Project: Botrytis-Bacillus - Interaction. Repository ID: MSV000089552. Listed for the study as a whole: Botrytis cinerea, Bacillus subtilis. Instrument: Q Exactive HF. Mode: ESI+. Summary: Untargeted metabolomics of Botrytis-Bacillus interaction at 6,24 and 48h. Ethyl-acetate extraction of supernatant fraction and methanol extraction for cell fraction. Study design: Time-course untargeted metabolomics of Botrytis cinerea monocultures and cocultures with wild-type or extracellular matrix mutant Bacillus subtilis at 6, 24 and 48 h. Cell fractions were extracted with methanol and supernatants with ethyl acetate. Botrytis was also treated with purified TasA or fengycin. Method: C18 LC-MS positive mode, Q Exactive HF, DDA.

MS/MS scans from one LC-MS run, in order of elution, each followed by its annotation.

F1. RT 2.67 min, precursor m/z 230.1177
57.0343 2
98.0969 3
99.0808 27 (C6H11O+ (C8H5NO lost))
116.1074 4
184.1119 16 (C13H14N+ (CH2O2 lost))
202.0851 2
212.1070 100 (C14H14NO+ (H2O lost))
224.1940 3
230.1182 4 (C14H16NO2+ precursor)
-> Ion C14H16NO2+, likely [M+H]+ of C14H15NO2; structure open.

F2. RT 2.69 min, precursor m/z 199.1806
55.0549 3
69.0706 4
72.0448 6 (C3H6NO+ (C8H17N lost))
74.0970 100 (C4H12N+ (C7H11NO lost))
83.0860 5 (C6H11+ (C5H12N2O lost))
100.0761 33 (C5H10NO+ (C6H13N lost))
111.1161 2
129.1356 2
143.0858 3
175.9333 2
184.0878 2
199.1805 26 (C11H23N2O+ precursor)
-> Ion C11H23N2O+, likely [M+H]+ of C11H22N2O; structure open.
Chance of each structure for C11H22N2O [M+H]+: 3-cyclohexyl-1,1-diethylurea, CCN(CC)C(=O)NC1CCCCC1 (20%) | other (80%)

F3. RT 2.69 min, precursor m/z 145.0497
53.0393 6 (C4H5+ (C2H4O4 lost))
55.0185 7 (C3H3O+ (C3H6O3 lost))
71.0497 41 (C4H7O+ (C2H2O3 lost))
81.0343 11 (C5H5O+ (CH2O2 + H2O lost))
83.8797 5
85.0287 9 (C4H5O2+ (C2H4O2 lost))
91.0551 6
99.0445 100 (C5H7O2+ (CH2O2 lost))
100.1124 17
105.0706 12
115.0541 7
117.0702 16
121.9665 16
122.0193 13
127.0392 23 (C6H7O3+ (H2O lost))
145.0505 12 (C6H9O4+ precursor)
-> The ion is C6H9O4+. May be an in-source fragment.

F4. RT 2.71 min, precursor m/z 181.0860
55.0549 10 (C4H7+ (C6H6O3 lost))
57.0342 12 (C3H5O+ (C7H8O2 lost))
79.0547 8 (C6H7+ (C4H6O3 lost))
81.0704 5 (C6H9+ (C4H4O3 lost))
83.0495 4 (C5H7O+ (C5H6O2 lost))
91.0545 7 (C7H7+ (C3H6O3 lost))
92.9438 4
93.0703 17 (C7H9+ (C3H4O3 lost))
95.0496 28 (C6H7O+ (C4H6O2 lost))
95.0857 5 (C7H11+ (C3H2O3 lost))
97.0649 10 (C6H9O+ (C4H4O2 lost))
99.0443 8 (C5H7O2+ (C5H6O lost))
105.0699 5 (C8H9+ (C2H4O3 lost))
107.0495 8 (C7H7O+ (C3H6O2 lost))
107.0858 38 (C8H11+ (C2H2O3 lost))
117.0703 9 (C9H9+ (CH2O2 + H2O lost))
121.0649 8 (C8H9O+ (C2H4O2 lost))
121.1013 10
123.0812 10 (C8H11O+ (C2H2O2 lost))
125.0597 31 (C7H9O2+ (C3H4O lost))
135.0804 100 (C9H11O+ (CH2O2 lost))
138.9851 6
139.0389 4 (C7H7O3+ (C3H6 lost))
139.0951 9
163.0754 10 (C10H11O2+ (H2O lost))
163.0946 11
181.0857 44 (C10H13O3+ precursor)
-> The ion is C10H13O3+.

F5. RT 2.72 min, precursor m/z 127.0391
53.0392 11 (C4H5+ (C2H2O3 lost))
55.0185 6 (C3H3O+ (C3H4O2 lost))
69.0339 5 (C4H5O+ (C2H2O2 lost))
71.0496 11 (C4H7O+ (C2O2 lost))
81.0340 34 (C5H5O+ (CH2O2 lost))
81.0702 5
99.0446 5 (C5H7O2+ (CO lost))
109.0287 65 (C6H5O2+ (H2O lost))
110.0234 5
116.9664 4
127.0392 100 (C6H7O3+ precursor)
-> The ion is C6H7O3+.
